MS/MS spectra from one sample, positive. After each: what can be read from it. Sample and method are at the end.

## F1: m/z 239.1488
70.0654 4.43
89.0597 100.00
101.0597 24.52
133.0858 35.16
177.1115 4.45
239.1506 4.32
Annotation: The ion is C10H23O6+. May be an in-source fragment. Elutes at 42 s.
Peak assignments: 239.1506 C10H23O6+ precursor; 177.1115 C8H17O4+; 133.0858 C6H13O3+; 101.0597 C5H9O2+; 89.0597 C4H9O2+

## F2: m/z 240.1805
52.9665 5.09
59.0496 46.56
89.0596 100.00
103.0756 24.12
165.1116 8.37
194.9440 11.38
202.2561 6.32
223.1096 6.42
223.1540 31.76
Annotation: [M+NH4]+ of C10H22O5: Tetraglyme, COCCOCCOCCOCCOC. Elutes at 101 s.
Ranked candidates for C10H22O5 [M+NH4]+: Tetraglyme, COCCOCCOCCOCCOC 0.97; none of these 0.03
Peak assignments: 223.1540 C10H23O5+; 165.1116 C7H17O4+ (*OCCOCCOCCOC); 103.0756 C5H11O2+ (*CCOCCOC); 89.0596 C4H9O2+ (*COCCOC); 59.0496 C3H7O+

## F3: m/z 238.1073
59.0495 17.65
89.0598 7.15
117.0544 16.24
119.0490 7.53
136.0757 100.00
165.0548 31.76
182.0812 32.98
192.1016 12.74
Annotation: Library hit: C(Cc1ccc(O)cc1)(NC(=O)CC)C(=O)O; C12H15NO4; [M+H]+. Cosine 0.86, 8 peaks. Elutes at 105 s.
Peak assignments: 192.1016 C11H14NO2+; 182.0812 C9H12NO3+ (*NC(Cc1ccc(O)cc1)C(=O)O); 165.0548 C9H9O3+ (*C(Cc1ccc(O)cc1)C(=O)O); 136.0757 C8H10NO+ tyrosine immonium; 119.0490 C8H7O+; 89.0598 C4H9O2+

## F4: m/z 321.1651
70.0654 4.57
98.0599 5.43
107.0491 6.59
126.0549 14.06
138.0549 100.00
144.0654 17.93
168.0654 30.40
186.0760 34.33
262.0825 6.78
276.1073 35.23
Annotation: The ion is C13H25N2O7+. Elutes at 28 s.
Peak assignments: 276.1073 C11H18NO7+; 186.0760 C8H12NO4+; 168.0654 C8H10NO3+; 144.0654 C6H10NO3+; 138.0549 C7H8NO2+; 126.0549 C6H8NO2+; 107.0491 C7H7O+; 98.0599 C5H8NO+; 70.0654 C4H8N+

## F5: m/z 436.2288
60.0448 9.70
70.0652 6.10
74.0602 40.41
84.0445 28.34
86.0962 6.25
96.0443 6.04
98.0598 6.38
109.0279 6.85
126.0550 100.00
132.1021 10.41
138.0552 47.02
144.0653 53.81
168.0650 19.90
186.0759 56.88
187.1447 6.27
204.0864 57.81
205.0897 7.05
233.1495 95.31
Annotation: Ion C18H34N3O9+, likely [M+H]+ of C18H33N3O9; structure open. Class: Organooxygen compounds. Elutes at 39 s.
Ranked candidates for C18H33N3O9 [M+H]+: CC(=O)NC1C(OC(C)C(N)C(=O)NC(CC(C)C)C(=O)O)OC(CO)C(O)C1O (in silico) 0.10; CCC(C)C(NC(=O)C(N)C(C)OC1OC(CO)C(O)C(O)C1NC(C)=O)C(=O)O (in silico) 0.06; none of these 0.84
Peak assignments: 233.1495 C10H21N2O4+; 204.0864 C8H14NO5+; 187.1447 C9H19N2O2+; 186.0759 C8H12NO4+; 168.0650 C8H10NO3+; 144.0653 C6H10NO3+; 138.0552 C7H8NO2+; 132.1021 C6H14NO2+; 126.0550 C6H8NO2+; 109.0279 C6H5O2+; 98.0598 C5H8NO+; 96.0443 C5H6NO+; 86.0962 C5H12N+; 84.0445 C4H6NO+; 74.0602 C3H8NO+; 70.0652 C4H8N+; 60.0448 C2H6NO+

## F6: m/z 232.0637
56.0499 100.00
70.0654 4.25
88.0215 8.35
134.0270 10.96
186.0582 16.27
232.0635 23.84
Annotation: Ion formula probably C9H14NO4S+. Elutes at 26 s.
Peak assignments: 232.0635 C9H14NO4S+ precursor; 186.0582 C8H12NO2S+; 134.0270 C4H8NO2S+; 88.0215 C3H6NS+; 70.0654 C4H8N+; 56.0499 C3H6N+

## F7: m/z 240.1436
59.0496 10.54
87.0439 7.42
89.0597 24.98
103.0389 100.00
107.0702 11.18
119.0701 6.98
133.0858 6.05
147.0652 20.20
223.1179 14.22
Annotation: The ion is C9H22NO6+. Class: Carboxylic acids and derivatives. Elutes at 54 s.
Peak assignments: 223.1179 C9H19O6+; 147.0652 C6H11O4+; 133.0858 C6H13O3+; 119.0701 C5H11O3+; 107.0702 C4H11O3+; 103.0389 C4H7O3+; 89.0597 C4H9O2+; 87.0439 C4H7O2+; 59.0496 C3H7O+

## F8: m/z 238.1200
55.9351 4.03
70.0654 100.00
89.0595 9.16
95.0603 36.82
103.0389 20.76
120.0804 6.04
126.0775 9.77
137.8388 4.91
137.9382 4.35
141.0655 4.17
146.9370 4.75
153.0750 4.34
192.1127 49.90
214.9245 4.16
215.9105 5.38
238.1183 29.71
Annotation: Ion C11H16N3O3+, likely [M+H]+ of C11H15N3O3; structure open. Elutes at 62 s.
Peak assignments: 238.1183 C11H16N3O3+ precursor; 192.1127 C10H14N3O+; 141.0655 C6H9N2O2+; 120.0804 C8H10N+; 103.0389 C4H7O3+; 95.0603 C5H7N2+; 70.0654 C4H8N+

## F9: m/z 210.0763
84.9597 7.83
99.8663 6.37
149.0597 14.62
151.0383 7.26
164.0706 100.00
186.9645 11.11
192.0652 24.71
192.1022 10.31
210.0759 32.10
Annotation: Ion C10H12NO4+, likely [M+H]+ of C10H11NO4; structure open. Elutes at 93 s.
Peak assignments: 210.0759 C10H12NO4+ precursor; 192.0652 C10H10NO3+; 164.0706 C9H10NO2+; 151.0383 C8H7O3+; 149.0597 C9H9O2+

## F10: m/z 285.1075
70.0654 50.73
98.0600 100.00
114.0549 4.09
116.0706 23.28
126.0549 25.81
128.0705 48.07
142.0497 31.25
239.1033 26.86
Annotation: Ion C12H17N2O6+, likely [M+H]+ of C12H16N2O6; structure open. Class: Carboxylic acids and derivatives. Elutes at 33 s.
Ranked candidates for C12H16N2O6 [M+H]+: O=C(O)C1CCCN1C(=O)C(=O)N1CCCC1C(=O)O 0.29; O=CN1CCCC1C(=O)N1CC(C(=O)O)CC1C(=O)O (in silico) 0.03; none of these 0.68
Peak assignments: 239.1033 C11H15N2O4+; 142.0497 C6H8NO3+; 128.0705 C6H10NO2+; 126.0549 C6H8NO2+; 116.0706 C5H10NO2+; 114.0549 C5H8NO2+; 98.0600 C5H8NO+; 70.0654 C4H8N+

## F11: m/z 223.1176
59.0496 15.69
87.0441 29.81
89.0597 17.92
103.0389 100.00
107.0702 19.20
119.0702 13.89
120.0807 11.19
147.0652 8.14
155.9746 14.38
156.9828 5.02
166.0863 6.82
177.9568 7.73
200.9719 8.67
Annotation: Formula only (level 4): ion C9H19O6+; adduct uncertain. Elutes at 49 s.
Peak assignments: 147.0652 C6H11O4+; 119.0702 C5H11O3+; 107.0702 C4H11O3+; 103.0389 C4H7O3+; 89.0597 C4H9O2+; 87.0441 C4H7O2+; 59.0496 C3H7O+

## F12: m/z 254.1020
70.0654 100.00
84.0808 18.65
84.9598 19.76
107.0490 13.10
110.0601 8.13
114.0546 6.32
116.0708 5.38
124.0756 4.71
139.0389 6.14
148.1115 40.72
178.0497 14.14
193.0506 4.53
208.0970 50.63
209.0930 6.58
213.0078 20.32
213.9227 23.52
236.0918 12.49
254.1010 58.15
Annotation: Ion C12H16NO5+, likely [M+H]+ of C12H15NO5; structure open. Elutes at 38 s.
Peak assignments: 254.1010 C12H16NO5+ precursor; 236.0918 C12H14NO4+; 208.0970 C11H14NO3+; 178.0497 C9H8NO3+; 148.1115 C10H14N+; 139.0389 C7H7O3+; 124.0756 C7H10NO+; 116.0708 C5H10NO2+; 114.0546 C5H8NO2+; 110.0601 C6H8NO+; 107.0490 C7H7O+; 84.0808 C5H10N+; 70.0654 C4H8N+

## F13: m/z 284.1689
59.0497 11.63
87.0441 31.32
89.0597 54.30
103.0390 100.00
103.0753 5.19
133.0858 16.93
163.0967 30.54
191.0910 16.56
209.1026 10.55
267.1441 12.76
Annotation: Ion C11H26NO7+, likely [M+NH4]+ of C11H22O7; structure open. Elutes at 94 s.
Peak assignments: 267.1441 C11H23O7+; 209.1026 C8H17O6+; 191.0910 C8H15O5+; 163.0967 C7H15O4+; 133.0858 C6H13O3+; 103.0753 C5H11O2+; 103.0390 C4H7O3+; 89.0597 C4H9O2+; 87.0441 C4H7O2+; 59.0497 C3H7O+

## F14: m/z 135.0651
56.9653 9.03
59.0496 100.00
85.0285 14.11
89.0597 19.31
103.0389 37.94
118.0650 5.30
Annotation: The ion is C5H11O4+. Elutes at 26 s.
Peak assignments: 103.0389 C4H7O3+; 89.0597 C4H9O2+; 85.0285 C4H5O2+; 59.0496 C3H7O+

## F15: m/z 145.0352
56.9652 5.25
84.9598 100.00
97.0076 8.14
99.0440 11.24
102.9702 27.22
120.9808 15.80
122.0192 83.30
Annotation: Unassigned. Elutes at 72 s.

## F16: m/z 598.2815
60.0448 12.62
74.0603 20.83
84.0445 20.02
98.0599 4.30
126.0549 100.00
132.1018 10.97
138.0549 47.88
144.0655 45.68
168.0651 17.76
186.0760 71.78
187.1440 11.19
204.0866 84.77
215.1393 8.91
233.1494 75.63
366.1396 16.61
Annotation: Ion C24H44N3O14+, likely [M+H]+ of C24H43N3O14; structure open. Class: Organooxygen compounds. Elutes at 33 s.
Ranked candidates for C24H43N3O14 [M+H]+: CCC(C)C(NC(=O)C(N)C(C)OC1OC(CO)C(O)C(OC2OC(CO)C(O)C(O)C2O)C1NC(C)=O)C(=O)O (in silico) 0.08; CC(=O)NC1C(OC(C)C(N)C(=O)NC(CC(C)C)C(=O)O)OC(CO)C(O)C1OC1OC(CO)C(O)C(O)C1O (in silico) 0.04; none of these 0.88
Peak assignments: 366.1396 C14H24NO10+; 233.1494 C10H21N2O4+; 215.1393 C10H19N2O3+; 204.0866 C8H14NO5+; 187.1440 C9H19N2O2+; 186.0760 C8H12NO4+; 168.0651 C8H10NO3+; 144.0655 C6H10NO3+; 138.0549 C7H8NO2+; 132.1018 C6H14NO2+; 126.0549 C6H8NO2+; 98.0599 C5H8NO+; 84.0445 C4H6NO+; 74.0603 C3H8NO+; 60.0448 C2H6NO+

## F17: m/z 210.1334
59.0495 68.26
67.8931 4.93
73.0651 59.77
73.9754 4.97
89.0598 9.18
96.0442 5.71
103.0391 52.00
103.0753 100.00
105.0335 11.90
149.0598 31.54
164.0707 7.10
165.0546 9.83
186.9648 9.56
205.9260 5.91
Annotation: Ion C8H20NO5+, likely [M+NH4]+ of C8H16O5; structure open. Elutes at 79 s.
Peak assignments: 105.0335 C7H5O+; 103.0753 C5H11O2+; 103.0391 C4H7O3+; 89.0598 C4H9O2+; 73.0651 C4H9O+; 59.0495 C3H7O+

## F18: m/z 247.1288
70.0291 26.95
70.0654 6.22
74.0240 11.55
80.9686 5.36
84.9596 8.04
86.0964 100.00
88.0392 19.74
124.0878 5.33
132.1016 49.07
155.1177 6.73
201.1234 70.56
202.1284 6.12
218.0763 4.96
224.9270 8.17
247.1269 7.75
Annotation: Ion C10H19N2O5+, likely [M+H]+ of C10H18N2O5; structure open. Elutes at 39 s.
Ranked candidates for C10H18N2O5 [M+H]+: beta-Aspartylleucine, CC(C)CC(NC(=O)CC(N)C(=O)O)C(=O)O 0.43; Asp-Ile, CCC(C)C(NC(=O)C(N)CC(=O)O)C(=O)O 0.03; none of these 0.54
Peak assignments: 247.1269 C10H19N2O5+ precursor; 201.1234 C9H17N2O3+; 155.1177 C8H15N2O+; 132.1016 C6H14NO2+; 88.0392 C3H6NO2+; 86.0964 C5H12N+; 74.0240 C2H4NO2+; 70.0654 C4H8N+; 70.0291 C3H4NO+

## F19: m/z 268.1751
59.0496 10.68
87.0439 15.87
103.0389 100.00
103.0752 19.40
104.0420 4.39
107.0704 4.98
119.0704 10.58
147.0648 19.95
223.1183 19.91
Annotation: Ion C11H26NO6+, likely [M+NH4]+ of C11H22O6; structure open. Class: Carboxylic acids and derivatives. Elutes at 51 s.
Peak assignments: 223.1183 C9H19O6+; 147.0648 C6H11O4+; 119.0704 C5H11O3+; 107.0704 C4H11O3+; 103.0752 C5H11O2+; 103.0389 C4H7O3+; 87.0439 C4H7O2+; 59.0496 C3H7O+

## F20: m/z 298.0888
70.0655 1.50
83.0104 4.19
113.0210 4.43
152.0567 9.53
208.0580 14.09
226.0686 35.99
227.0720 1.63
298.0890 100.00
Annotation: Level 3: related to the [M+Na]+ ion of N-Acetylmuramic Acid, CC(O)=NC1C(O)OC(CO)C(O)C1OC(C)C(=O)O, with -H2O (-18.0106 Da). That gives C11H17NNaO7+. The formula is firmer than the structure. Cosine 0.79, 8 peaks. Elutes at 28 s.
Peak assignments: 298.0890 C11H17NNaO7+ precursor; 226.0686 C8H13NNaO5+; 208.0580 C8H11NNaO4+; 113.0210 C3H6NaO3+; 83.0104 C2H4NaO2+; 70.0655 C4H8N+

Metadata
Organism or sample type: Homo sapiens
Instrument: Q Exactive
Sample metadata: material: saliva; time: 16:00 h; extract: 80% methanol
Title: SEED - Saliva Dataset
Keywords: saliva, human, SEED
MassIVE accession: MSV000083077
